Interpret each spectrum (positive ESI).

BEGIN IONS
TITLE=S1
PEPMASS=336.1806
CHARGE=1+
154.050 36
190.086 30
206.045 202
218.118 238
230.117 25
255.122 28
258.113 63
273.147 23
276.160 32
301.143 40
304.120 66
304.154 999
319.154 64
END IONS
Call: The ion is C18H26NO5+. Elutes at 7.0 min.
Peak assignments: 206.045: C10H8NO4+ (C8H18O lost); 218.118: C13H16NO2+ (C5H10O3 lost); 258.113: C15H16NO3+ (C3H10O2 lost); 304.154: C17H22NO4+ (CH4O lost); 319.154: C18H23O5+ (NH3 lost)

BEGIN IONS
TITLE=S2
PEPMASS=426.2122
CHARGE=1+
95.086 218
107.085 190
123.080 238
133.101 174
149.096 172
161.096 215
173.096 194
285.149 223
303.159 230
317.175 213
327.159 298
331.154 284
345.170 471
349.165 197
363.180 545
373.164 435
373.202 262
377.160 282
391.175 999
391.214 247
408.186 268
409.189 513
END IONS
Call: Ion C21H32NO8+, likely [M+NH4]+ of C21H28O8; structure open. Elutes at 7.0 min.
Peak assignments: 95.086: C7H11+; 107.085: C8H11+; 123.080: C8H11O+; 133.101: C10H13+; 149.096: C10H13O+; 161.096: C11H13O+; 173.096: C12H13O+; 285.149: C18H21O3+ (C3H11NO5 lost); 303.159: C18H23O4+ (C3H9NO4 lost); 317.175: C19H25O4+ (C2H7NO4 lost); 327.159: C20H23O4+ (CH9NO4 lost); 331.154: C19H23O5+ (C2H9NO3 lost); 345.170: C20H25O5+ (CH7NO3 lost); 349.165: C19H25O6+ (C2H7NO2 lost); 363.180: C20H27O6+ (CH5NO2 lost); 373.164: C21H25O6+ (2 H2O + NH3 lost); 377.160: C20H25O7+ (CH7NO lost); 391.175: C21H27O7+ (H2O + NH3 lost)

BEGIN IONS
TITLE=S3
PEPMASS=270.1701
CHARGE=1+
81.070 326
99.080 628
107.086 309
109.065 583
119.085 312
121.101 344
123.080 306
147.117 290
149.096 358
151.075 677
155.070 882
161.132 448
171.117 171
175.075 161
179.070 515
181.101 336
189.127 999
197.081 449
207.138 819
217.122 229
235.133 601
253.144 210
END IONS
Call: The ion is C14H24NO4+. Elutes at 7.0 min.
Peak assignments: 81.070: C6H9+ (C8H15NO4 lost); 99.080: C6H11O+ (C8H13NO3 lost); 107.086: C8H11+ (C6H13NO4 lost); 109.065: C7H9O+ (C7H15NO3 lost); 119.085: C9H11+ (C5H13NO4 lost); 121.101: C9H13+ (C5H11NO4 lost); 123.080: C8H11O+ (C6H13NO3 lost); 147.117: C11H15+ (C3H9NO4 lost); 149.096: C10H13O+ (C4H11NO3 lost); 151.075: C9H11O2+ (C5H13NO2 lost); 155.070: C8H11O3+ (C6H13NO lost); 161.132: C12H17+ (C2H7NO4 lost); 171.117: C13H15+ (CH9NO4 lost); 175.075: C11H11O2+ (C3H13NO2 lost); 181.101: C14H13+ (H11NO4 lost); 189.127: C13H17O+ (CH7NO3 lost); 197.081: C10H13O4+ (C4H11N lost); 207.138: C13H19O2+ (CH5NO2 lost); 217.122: C14H17O2+ (2 H2O + NH3 lost); 235.133: C14H19O3+ (H2O + NH3 lost); 253.144: C14H21O4+ (NH3 lost)

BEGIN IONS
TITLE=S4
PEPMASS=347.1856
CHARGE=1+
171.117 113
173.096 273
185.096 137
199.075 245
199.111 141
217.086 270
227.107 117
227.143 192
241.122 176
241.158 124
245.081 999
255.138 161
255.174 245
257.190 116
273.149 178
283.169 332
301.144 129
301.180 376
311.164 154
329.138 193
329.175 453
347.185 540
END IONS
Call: The ion is C20H27O5+. Elutes at 7.0 min.
Peak assignments: 171.117: C13H15+ (C7H12O5 lost); 173.096: C12H13O+ (C8H14O4 lost); 185.096: C13H13O+ (C7H14O4 lost); 199.075: C13H11O2+ (C7H16O3 lost); 199.111: C14H15O+ (C6H12O4 lost); 217.086: C13H13O3+ (C7H14O2 lost); 227.107: C15H15O2+ (C5H12O3 lost); 227.143: C16H19O+ (C4H8O4 lost); 241.122: C16H17O2+ (C4H10O3 lost); 241.158: C17H21O+ (C3H6O4 lost); 245.081: C14H13O4+ (C6H14O lost); 255.138: C17H19O2+ (C3H8O3 lost); 255.174: C18H23O+ (C2H4O4 lost); 257.190: C18H25O+ (C2H2O4 lost); 273.149: C17H21O3+ (C3H6O2 lost); 283.169: C19H23O2+ (CH2O2 + H2O lost); 301.144: C18H21O4+ (C2H6O lost); 301.180: C19H25O3+ (CH2O2 lost); 311.164: C20H23O3+ (2 H2O lost); 329.175: C20H25O4+ (H2O lost); 347.185: C20H27O5+ (precursor)

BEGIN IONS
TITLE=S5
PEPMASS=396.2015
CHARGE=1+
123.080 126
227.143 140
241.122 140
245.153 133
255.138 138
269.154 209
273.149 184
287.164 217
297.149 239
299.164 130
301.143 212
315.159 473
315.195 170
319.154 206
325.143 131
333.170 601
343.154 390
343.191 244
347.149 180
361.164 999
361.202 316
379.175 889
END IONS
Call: Ion C20H30NO7+, likely [M+NH4]+ of C20H26O7; structure open. Elutes at 7.1 min.
Peak assignments: 123.080: C8H11O+; 227.143: C16H19O+ (C4H11NO6 lost); 245.153: C16H21O2+ (C4H9NO5 lost); 255.138: C17H19O2+ (C3H11NO5 lost); 269.154: C18H21O2+ (C2H9NO5 lost); 273.149: C17H21O3+ (C3H9NO4 lost); 287.164: C18H23O3+ (C2H7NO4 lost); 297.149: C19H21O3+ (CH9NO4 lost); 299.164: C19H23O3+ (CH7NO4 lost); 301.143: C18H21O4+ (C2H9NO3 lost); 315.159: C19H23O4+ (CH7NO3 lost); 319.154: C18H23O5+ (C2H7NO2 lost); 325.143: C20H21O4+ (H9NO3 lost); 333.170: C19H25O5+ (CH5NO2 lost); 343.154: C20H23O5+ (2 H2O + NH3 lost); 347.149: C19H23O6+ (CH7NO lost); 361.164: C20H25O6+ (H2O + NH3 lost); 379.175: C20H27O7+ (NH3 lost)

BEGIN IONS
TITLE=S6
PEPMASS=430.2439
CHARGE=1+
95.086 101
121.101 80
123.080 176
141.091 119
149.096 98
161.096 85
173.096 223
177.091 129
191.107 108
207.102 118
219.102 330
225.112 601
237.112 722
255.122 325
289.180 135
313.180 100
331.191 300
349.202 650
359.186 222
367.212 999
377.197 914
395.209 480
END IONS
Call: Ion C21H36NO8+, likely [M+NH4]+ of C21H32O8; structure open. Elutes at 7.1 min.
Peak assignments: 95.086: C7H11+; 121.101: C9H13+; 123.080: C8H11O+; 141.091: C8H13O2+; 149.096: C10H13O+; 161.096: C11H13O+; 173.096: C12H13O+; 177.091: C11H13O2+; 191.107: C12H15O2+; 207.102: C12H15O3+; 219.102: C13H15O3+; 225.112: C12H17O4+; 237.112: C13H17O4+ (C8H19NO4 lost); 255.122: C13H19O5+ (C8H17NO3 lost); 289.180: C18H25O3+ (C3H11NO5 lost); 313.180: C20H25O3+ (CH11NO5 lost); 331.191: C20H27O4+ (CH9NO4 lost); 349.202: C20H29O5+ (CH7NO3 lost); 359.186: C21H27O5+ (H9NO3 lost); 367.212: C20H31O6+ (CH5NO2 lost); 377.197: C21H29O6+ (2 H2O + NH3 lost)

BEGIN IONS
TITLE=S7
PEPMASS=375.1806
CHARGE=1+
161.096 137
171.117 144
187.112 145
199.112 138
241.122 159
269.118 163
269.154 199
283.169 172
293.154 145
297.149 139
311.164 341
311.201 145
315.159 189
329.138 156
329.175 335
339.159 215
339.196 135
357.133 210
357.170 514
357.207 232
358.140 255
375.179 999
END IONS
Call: The ion is C21H27O6+. Elutes at 7.1 min.
Peak assignments: 161.096: C11H13O+; 171.117: C13H15+; 187.112: C13H15O+ (C8H12O5 lost); 199.112: C14H15O+ (C7H12O5 lost); 241.122: C16H17O2+ (C5H10O4 lost); 269.118: C17H17O3+ (C4H10O3 lost); 269.154: C18H21O2+ (C3H6O4 lost); 283.169: C19H23O2+ (C2H4O4 lost); 293.154: C20H21O2+ (CH6O4 lost); 297.149: C19H21O3+ (C2H6O3 lost); 311.164: C20H23O3+ (CH2O2 + H2O lost); 315.159: C19H23O4+ (C2H4O2 lost); 329.138: C19H21O5+ (C2H6O lost); 329.175: C20H25O4+ (CH2O2 lost); 339.159: C21H23O4+ (2 H2O lost); 357.170: C21H25O5+ (H2O lost); 375.179: C21H27O6+ (precursor)

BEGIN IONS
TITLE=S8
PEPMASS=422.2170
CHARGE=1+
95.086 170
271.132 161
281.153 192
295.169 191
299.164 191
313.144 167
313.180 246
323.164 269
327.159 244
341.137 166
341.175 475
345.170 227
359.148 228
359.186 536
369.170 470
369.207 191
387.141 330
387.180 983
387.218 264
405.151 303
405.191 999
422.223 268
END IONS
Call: Ion C22H32NO7+, likely [M+NH4]+ of C22H28O7; structure open. Elutes at 7.1 min.
Peak assignments: 95.086: C7H11+; 271.132: C17H19O3+ (C5H13NO4 lost); 281.153: C19H21O2+ (C3H11NO5 lost); 295.169: C20H23O2+ (C2H9NO5 lost); 299.164: C19H23O3+ (C3H9NO4 lost); 313.144: C19H21O4+ (C3H11NO3 lost); 313.180: C20H25O3+ (C2H7NO4 lost); 323.164: C21H23O3+ (CH9NO4 lost); 327.159: C20H23O4+ (C2H9NO3 lost); 341.137: C20H21O5+ (C2H11NO2 lost); 341.175: C21H25O4+ (CH7NO3 lost); 345.170: C20H25O5+ (C2H7NO2 lost); 359.186: C21H27O5+ (CH5NO2 lost); 369.170: C22H25O5+ (2 H2O + NH3 lost); 387.180: C22H27O6+ (H2O + NH3 lost); 405.191: C22H29O7+ (NH3 lost)

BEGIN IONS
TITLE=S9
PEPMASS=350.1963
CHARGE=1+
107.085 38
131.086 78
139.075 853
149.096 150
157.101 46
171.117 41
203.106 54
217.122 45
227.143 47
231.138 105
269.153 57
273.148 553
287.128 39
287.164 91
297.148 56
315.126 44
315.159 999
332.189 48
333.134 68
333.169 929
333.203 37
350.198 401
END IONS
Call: Ion C19H28NO5+, likely [M+NH4]+ of C19H24O5; structure open. Elutes at 7.1 min.
Peak assignments: 131.086: C10H11+; 139.075: C8H11O2+; 149.096: C10H13O+; 157.101: C12H13+ (C7H15NO5 lost); 171.117: C13H15+ (C6H13NO5 lost); 203.106: C13H15O2+ (C6H13NO3 lost); 217.122: C14H17O2+ (C5H11NO3 lost); 227.143: C16H19O+ (C3H9NO4 lost); 231.138: C15H19O2+ (C4H9NO3 lost); 269.153: C18H21O2+ (CH7NO3 lost); 273.148: C17H21O3+ (C2H7NO2 lost); 287.164: C18H23O3+ (CH5NO2 lost); 297.148: C19H21O3+ (2 H2O + NH3 lost); 315.159: C19H23O4+ (H2O + NH3 lost); 333.169: C19H25O5+ (NH3 lost); 350.198: C19H28NO5+ (precursor)

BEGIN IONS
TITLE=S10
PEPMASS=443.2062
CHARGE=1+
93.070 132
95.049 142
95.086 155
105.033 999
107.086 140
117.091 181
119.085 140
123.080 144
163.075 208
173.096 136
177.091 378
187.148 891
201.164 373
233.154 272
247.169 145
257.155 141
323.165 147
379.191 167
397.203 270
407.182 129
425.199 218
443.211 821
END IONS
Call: Unassigned. Elutes at 7.1 min.

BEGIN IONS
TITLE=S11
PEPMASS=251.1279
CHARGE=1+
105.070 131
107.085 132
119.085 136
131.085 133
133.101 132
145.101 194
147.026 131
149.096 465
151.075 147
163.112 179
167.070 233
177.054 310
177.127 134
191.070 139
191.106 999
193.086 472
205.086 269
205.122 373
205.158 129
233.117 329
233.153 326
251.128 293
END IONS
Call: The ion is C14H19O4+. Elutes at 7.1 min.
Peak assignments: 105.070: C8H9+ (C6H10O4 lost); 107.085: C8H11+ (C6H8O4 lost); 119.085: C9H11+ (C5H8O4 lost); 131.085: C10H11+ (C4H8O4 lost); 133.101: C10H13+ (C4H6O4 lost); 145.101: C11H13+ (C3H6O4 lost); 149.096: C10H13O+ (C4H6O3 lost); 151.075: C9H11O2+ (C5H8O2 lost); 163.112: C11H15O+ (C3H4O3 lost); 167.070: C9H11O3+ (C5H8O lost); 177.054: C10H9O3+ (C4H10O lost); 177.127: C12H17O+ (C2H2O3 lost); 191.070: C11H11O3+ (C3H8O lost); 191.106: C12H15O2+ (C2H4O2 lost); 193.086: C11H13O3+ (C3H6O lost); 205.086: C12H13O3+ (C2H6O lost); 205.122: C13H17O2+ (CH2O2 lost); 233.117: C14H17O3+ (H2O lost); 251.128: C14H19O4+ (precursor)

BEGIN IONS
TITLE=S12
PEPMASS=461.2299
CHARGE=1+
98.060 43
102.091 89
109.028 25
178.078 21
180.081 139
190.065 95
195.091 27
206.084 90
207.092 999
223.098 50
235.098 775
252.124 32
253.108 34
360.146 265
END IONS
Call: Ion C25H29N6O3+, likely [M+H]+ of C25H28N6O3; structure open. Elutes at 7.2 min.
Peak assignments: 98.060: C5H8NO+; 102.091: C5H12NO+; 180.081: C13H10N+; 190.065: C14H8N+; 207.092: C14H11N2+; 223.098: C13H11N4+; 235.098: C14H11N4+; 360.146: C20H18N5O2+ (C5H11NO lost)

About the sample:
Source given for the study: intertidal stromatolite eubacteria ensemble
Acquired on: Q Exactive
This injection: setting: stromatolite barrage pool; material: pool water (dissolved organic matter); method: C18 reverse phase, positive ESI, Q Exactive; site: S1
Dataset: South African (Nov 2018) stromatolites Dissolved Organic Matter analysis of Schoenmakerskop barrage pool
